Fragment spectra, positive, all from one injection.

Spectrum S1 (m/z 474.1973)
• 439.1613/96 (C21H27O10+ loss of H2O + NH3)
• 425.1506/44
• 421.1463/87
• 407.1353/83
• 393.1553/76 (C20H25O8+ loss of CH7NO3)
• 389.1208/69
• 379.1395/80 (C19H23O8+ loss of C2H9NO3)
• 375.1448/61 (C20H23O7+ loss of CH9NO4)
• 365.1234/43 (C18H21O8+ loss of C3H11NO3)
• 361.1285/91 (C19H21O7+ loss of C2H11NO4)
• 347.1128/49 (C18H19O7+ loss of C3H13NO4)
• 343.1179/56 (C19H19O6+ loss of C2H13NO5)
• 333.1339/68 (C18H21O6+ loss of C3H11NO5)
• 329.1019/46 (C18H17O6+ loss of C3H15NO5)
• 319.1182/47
• 315.1228/61 (C18H19O5+ loss of C3H13NO6)
• 301.1073/67
• 287.1283/42
• 273.1126/54
• 259.0964/42 (C15H15O4+)
• 133.0861/66 (C6H13O3+)
• 89.0598/100 (C4H9O2+)
What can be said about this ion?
Ion formula C21H32NO11+; adduct and structure open. tR 5.2 min.

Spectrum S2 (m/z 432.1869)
• 397.1496/100 (C19H25O9+ loss of H2O + NH3)
• 383.1349/44 (C18H23O9+ loss of CH7NO)
• 379.1388/85 (C19H23O8+ loss of 2 H2O + NH3)
• 369.1545/44 (C18H25O8+ loss of CH5NO2)
• 365.1231/77 (C18H21O8+ loss of CH9NO2)
• 351.1441/74 (C18H23O7+ loss of CH7NO3)
• 347.1126/54 (C18H19O7+ loss of CH11NO3)
• 337.1283/72 (C17H21O7+ loss of C2H9NO3)
• 333.1333/50 (C18H21O6+ loss of CH9NO4)
• 319.1178/89 (C17H19O6+ loss of C2H11NO4)
• 305.1020/50 (C16H17O6+ loss of C3H13NO4)
• 301.1070/44 (C17H17O5+ loss of C2H13NO5)
• 291.1228/55 (C16H19O5+ loss of C3H11NO5)
• 287.0913/38 (C16H15O5+ loss of C3H15NO5)
• 277.1073/47
• 273.1123/55 (C16H17O4+ loss of C3H13NO6)
• 259.0967/46
• 245.1177/38
• 241.1216/39 (C16H17O2+ loss of C3H13NO8)
• 231.1018/47 (C14H15O3+)
• 217.0858/40 (C13H13O3+)
• 99.0441/38 (C5H7O2+)
Identity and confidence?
Ion C19H30NO10+, likely [M+NH4]+ of C19H26O10; structure open. tR 5.2 min.

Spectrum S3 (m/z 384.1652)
• 384.1663/20 (precursor)
• 367.1767/30
• 367.1388/77 (C18H23O8+ loss of NH3)
• 349.1653/56
• 349.1281/100 (C18H21O7+ loss of H2O + NH3)
• 335.1122/29 (C17H19O7+ loss of CH7NO)
• 331.1544/47
• 331.1175/35 (C18H19O6+ loss of 2 H2O + NH3)
• 321.1335/50 (C17H21O6+ loss of CH5NO2)
• 303.1593/31
• 303.1231/45 (C17H19O5+ loss of CH7NO3)
• 289.1076/36 (C16H17O5+ loss of C2H9NO3)
• 285.1488/26
• 275.1280/29 (C16H19O4+ loss of C2H7NO4)
• 271.1333/19 (C17H19O3+ loss of CH7NO5)
• 271.0970/20 (C16H15O4+ loss of C2H11NO4)
• 261.1126/22 (C15H17O4+ loss of C3H9NO4)
• 257.1174/24 (C16H17O3+ loss of C2H9NO5)
• 243.1385/20 (C16H19O2+ loss of C2H7NO6)
• 243.1023/25 (C15H15O3+ loss of C3H11NO5)
• 229.1227/21 (C15H17O2+ loss of C3H9NO6)
• 215.1069/23 (C14H15O2+ loss of C4H11NO6)
Which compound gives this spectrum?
Ion C18H26NO8+, likely [M+NH4]+ of C18H22O8; structure open. tR 5.2 min.

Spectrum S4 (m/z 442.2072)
• 425.1344/16
• 407.1714/24 (C21H27O8+ loss of H2O + NH3)
• 407.1326/36
• 393.1139/15
• 389.1595/26 (C21H25O7+ loss of 2 H2O + NH3)
• 389.1207/14
• 379.1386/17 (C19H23O8+ loss of C2H9NO)
• 375.1443/12 (C20H23O7+ loss of CH9NO2)
• 375.1064/14
• 361.1652/19 (C20H25O6+ loss of CH7NO3)
• 361.1274/19 (C19H21O7+ loss of C2H11NO2)
• 347.1493/13 (C19H23O6+ loss of C2H9NO3)
• 347.1122/16 (C18H19O7+ loss of C3H13NO2)
• 343.1540/16 (C20H23O5+ loss of CH9NO4)
• 329.1383/17 (C19H21O5+ loss of C2H11NO4)
• 329.1015/14 (C18H17O6+ loss of C3H15NO3)
• 315.1226/14 (C18H19O5+ loss of C3H13NO4)
• 311.1274/12 (C19H19O4+ loss of C2H13NO5)
• 301.1432/12 (C18H21O4+ loss of C3H11NO5)
• 301.1070/15
• 283.1327/12 (C18H19O3+ loss of C3H13NO6)
• 99.0441/100 (C5H7O2+)
What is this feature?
Ion C21H32NO9+, likely [M+NH4]+ of C21H28O9; structure open. tR 5.2 min.

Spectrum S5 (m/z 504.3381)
• 487.3115/30 (C22H47O11+ loss of NH3)
• 469.3005/3
• 293.1959/2
• 249.1697/3
• 239.1490/9 (C10H23O6+)
• 231.1593/6 (C12H23O4+)
• 195.1227/7 (C8H19O5+)
• 187.1328/6 (C10H19O3+)
• 177.1122/15 (C8H17O4+)
• 151.0966/6 (C6H15O4+)
• 143.1067/13 (C8H15O2+)
• 133.0859/86 (C6H13O3+)
• 131.0703/4 (C6H11O3+)
• 113.0961/2
• 107.0703/2
• 99.0805/34 (C6H11O+)
• 89.0598/100 (C4H9O2+)
• 87.0442/15 (C4H7O2+)
• 81.0701/12 (C6H9+)
What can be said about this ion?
Ion C22H50NO11+, likely [M+NH4]+ of C22H46O11; structure open. tR 5.1 min.

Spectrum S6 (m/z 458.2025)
• 423.1664/83 (C21H27O9+ loss of H2O + NH3)
• 423.1244/33
• 405.1550/70 (C21H25O8+ loss of 2 H2O + NH3)
• 391.1404/42
• 387.1446/35 (C21H23O7+ loss of H9NO3)
• 377.1610/57
• 377.1233/36 (C19H21O8+ loss of C2H11NO2)
• 373.1297/42
• 363.1456/49
• 363.1079/35 (C18H19O8+ loss of C3H13NO2)
• 359.1505/52
• 349.1297/37
• 345.1346/57
• 331.1187/34 (C18H19O6+ loss of C3H13NO4)
• 327.1239/36
• 317.1397/42
• 303.1240/34
• 299.1288/41 (C18H19O4+ loss of C3H13NO6)
• 285.1133/38
• 133.0859/84 (C6H13O3+)
• 117.0547/58 (C5H9O3+)
• 89.0598/100 (C4H9O2+)
Best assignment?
Ion formula C21H32NO10+; adduct and structure open. tR 5.1 min.

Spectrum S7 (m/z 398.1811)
• 381.1553/72 (C19H25O8+ loss of NH3)
• 363.1813/23
• 363.1445/100 (C19H23O7+ loss of H2O + NH3)
• 349.1295/24
• 345.1706/26
• 345.1336/47 (C19H21O6+ loss of 2 H2O + NH3)
• 335.1494/46 (C18H23O6+ loss of CH5NO2)
• 331.1185/24 (C18H19O6+ loss of CH9NO2)
• 317.1387/53 (C18H21O5+ loss of CH7NO3)
• 303.1233/32 (C17H19O5+ loss of C2H9NO3)
• 299.1280/26 (C18H19O4+ loss of CH9NO4)
• 289.1437/25 (C17H21O4+ loss of C2H7NO4)
• 285.1125/25 (C17H17O4+ loss of C2H11NO4)
• 275.1278/23 (C16H19O4+ loss of C3H9NO4)
• 271.1332/25 (C17H19O3+ loss of C2H9NO5)
• 257.1174/29 (C16H17O3+ loss of C3H11NO5)
• 243.1019/20
• 229.1224/22 (C15H17O2+ loss of C4H11NO6)
• 215.1071/19 (C14H15O2+ loss of C5H13NO6)
• 145.0496/20 (C6H9O4+)
• 127.0755/24 (C7H11O2+)
• 99.0441/21 (C5H7O2+)
Identity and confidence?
Ion formula C19H28NO8+; adduct and structure open. tR 5.2 min.

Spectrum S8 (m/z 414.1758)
• 397.1489/58 (C19H25O9+ loss of NH3)
• 379.1765/46
• 379.1383/100 (C19H23O8+ loss of H2O + NH3)
• 365.1230/35 (C18H21O8+ loss of CH7NO)
• 361.1651/50
• 361.1272/58
• 351.1439/59 (C18H23O7+ loss of CH5NO2)
• 347.1124/44 (C18H19O7+ loss of CH9NO2)
• 337.1282/29 (C17H21O7+ loss of C2H7NO2)
• 333.1702/29
• 333.1329/65 (C18H21O6+ loss of CH7NO3)
• 319.1175/52 (C17H19O6+ loss of C2H9NO3)
• 315.1590/30
• 315.1223/37 (C18H19O5+ loss of CH9NO4)
• 305.1383/28 (C17H21O5+ loss of C2H7NO4)
• 301.1069/48 (C17H17O5+ loss of C2H11NO4)
• 291.1227/33 (C16H19O5+ loss of C3H9NO4)
• 287.1277/29 (C17H19O4+ loss of C2H9NO5)
• 273.1121/42 (C16H17O4+ loss of C3H11NO5)
• 227.1071/26 (C15H15O2+ loss of C4H13NO7)
• 117.0547/45 (C5H9O3+)
• 89.0598/28 (C4H9O2+)
What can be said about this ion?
Ion C19H28NO9+, likely [M+NH4]+ of C19H24O9; structure open. tR 5.2 min.

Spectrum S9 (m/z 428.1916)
• 411.1656/48 (C20H27O9+ loss of NH3)
• 393.1552/100 (C20H25O8+ loss of H2O + NH3)
• 393.1157/41
• 379.1400/35 (C19H23O8+ loss of CH7NO)
• 375.1443/76 (C20H23O7+ loss of 2 H2O + NH3)
• 365.1606/39 (C19H25O7+ loss of CH5NO2)
• 365.1228/28 (C18H21O8+ loss of C2H9NO)
• 361.1292/38 (C19H21O7+ loss of CH9NO2)
• 357.1334/27 (C20H21O6+ loss of H9NO3)
• 351.1447/27 (C18H23O7+ loss of C2H7NO2)
• 347.1494/60 (C19H23O6+ loss of CH7NO3)
• 347.1122/29 (C18H19O7+ loss of C2H11NO2)
• 343.1181/27 (C19H19O6+ loss of CH11NO3)
• 333.1340/53 (C18H21O6+ loss of C2H9NO3)
• 329.1387/43 (C19H21O5+ loss of CH9NO4)
• 315.1229/50 (C18H19O5+ loss of C2H11NO4)
• 301.1440/33 (C18H21O4+ loss of C2H9NO5)
• 301.1073/27 (C17H17O5+ loss of C3H13NO4)
• 287.1281/39 (C17H19O4+ loss of C3H11NO5)
• 273.1123/32
• 269.1176/30 (C17H17O3+ loss of C3H13NO6)
• 227.1073/27 (C15H15O2+)
What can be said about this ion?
Ion C20H30NO9+, likely [M+NH4]+ of C20H26O9; structure open. tR 5.2 min.

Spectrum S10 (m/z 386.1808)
• 369.1554/58 (C18H25O8+ loss of NH3)
• 351.1447/100 (C18H23O7+ loss of H2O + NH3)
• 351.1069/26
• 337.1294/28
• 333.1707/24
• 333.1341/62 (C18H21O6+ loss of 2 H2O + NH3)
• 323.1500/41 (C17H23O6+ loss of CH5NO2)
• 323.1132/22 (C16H19O7+ loss of C2H9NO)
• 319.1184/35 (C17H19O6+ loss of CH9NO2)
• 309.1341/20 (C16H21O6+ loss of C2H7NO2)
• 305.1392/57 (C17H21O5+ loss of CH7NO3)
• 291.1235/40 (C16H19O5+ loss of C2H9NO3)
• 287.1282/29 (C17H19O4+ loss of CH9NO4)
• 277.1440/21 (C16H21O4+ loss of C2H7NO4)
• 277.1077/21 (C15H17O5+ loss of C3H11NO3)
• 273.1127/36 (C16H17O4+ loss of C2H11NO4)
• 259.1334/26 (C16H19O3+ loss of C2H9NO5)
• 245.1178/35 (C15H17O3+ loss of C3H11NO5)
• 231.1021/27
• 227.1072/20 (C15H15O2+ loss of C3H13NO6)
• 217.1223/22 (C14H17O2+ loss of C4H11NO6)
• 203.1065/22 (C13H15O2+ loss of C5H13NO6)
Identity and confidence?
Ion C18H28NO8+, likely [M+NH4]+ of C18H24O8; structure open. tR 5.2 min.

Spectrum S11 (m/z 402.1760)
• 385.1465/35
• 385.0594/58
• 367.1769/30
• 367.1386/100 (C18H23O8+ loss of H2O + NH3)
• 353.1237/43 (C17H21O8+ loss of CH7NO)
• 349.1653/36
• 349.1278/60 (C18H21O7+ loss of 2 H2O + NH3)
• 339.1442/53 (C17H23O7+ loss of CH5NO2)
• 335.1130/54 (C17H19O7+ loss of CH9NO2)
• 325.1284/31 (C16H21O7+ loss of C2H7NO2)
• 321.1334/65 (C17H21O6+ loss of CH7NO3)
• 317.1022/35 (C17H17O6+ loss of CH11NO3)
• 307.1179/57 (C16H19O6+ loss of C2H9NO3)
• 303.1229/35 (C17H19O5+ loss of CH9NO4)
• 289.1072/54 (C16H17O5+ loss of C2H11NO4)
• 275.1277/31 (C16H19O4+ loss of C2H9NO5)
• 275.0917/32 (C15H15O5+ loss of C3H13NO4)
• 261.1125/40 (C15H17O4+ loss of C3H11NO5)
• 247.0967/34
• 243.1020/34 (C15H15O3+ loss of C3H13NO6)
• 219.1018/29 (C13H15O3+ loss of C5H13NO6)
• 215.1071/29 (C14H15O2+ loss of C4H13NO7)
Best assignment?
Ion formula C18H28NO9+; adduct and structure open. tR 5.2 min.

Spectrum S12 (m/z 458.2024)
• 423.1653/100 (C21H27O9+ loss of H2O + NH3)
• 423.1238/50
• 409.1571/40
• 405.1551/85 (C21H25O8+ loss of 2 H2O + NH3)
• 391.1396/67 (C20H23O8+ loss of CH9NO2)
• 387.1419/40
• 377.1601/59 (C20H25O7+ loss of CH7NO3)
• 377.1221/40
• 373.1286/51 (C20H21O7+ loss of CH11NO3)
• 363.1446/55 (C19H23O7+ loss of C2H9NO3)
• 363.1068/44 (C18H19O8+ loss of C3H13NO2)
• 359.1492/56 (C20H23O6+ loss of CH9NO4)
• 349.1284/40 (C18H21O7+ loss of C3H11NO3)
• 345.1336/75 (C19H21O6+ loss of C2H11NO4)
• 331.1178/45 (C18H19O6+ loss of C3H13NO4)
• 327.1228/44 (C19H19O5+ loss of C2H13NO5)
• 317.1386/52 (C18H21O5+ loss of C3H11NO5)
• 299.1278/45 (C18H19O4+ loss of C3H13NO6)
• 285.1124/47
• 133.0860/65 (C6H13O3+)
• 89.0598/76 (C4H9O2+)
• 87.0442/58 (C4H7O2+)
What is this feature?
Ion formula C21H32NO10+; adduct and structure open. tR 5.2 min.

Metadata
Source given for the study: environmental samples
Mass spectrometer: Q Exactive
Study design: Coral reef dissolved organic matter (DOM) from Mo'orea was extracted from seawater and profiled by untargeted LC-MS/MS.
Material: seawater DOM (PPL extract)
Method: Q Exactive LC-MS/MS, PPL extract
Setting: coral reef, Mo'orea
Data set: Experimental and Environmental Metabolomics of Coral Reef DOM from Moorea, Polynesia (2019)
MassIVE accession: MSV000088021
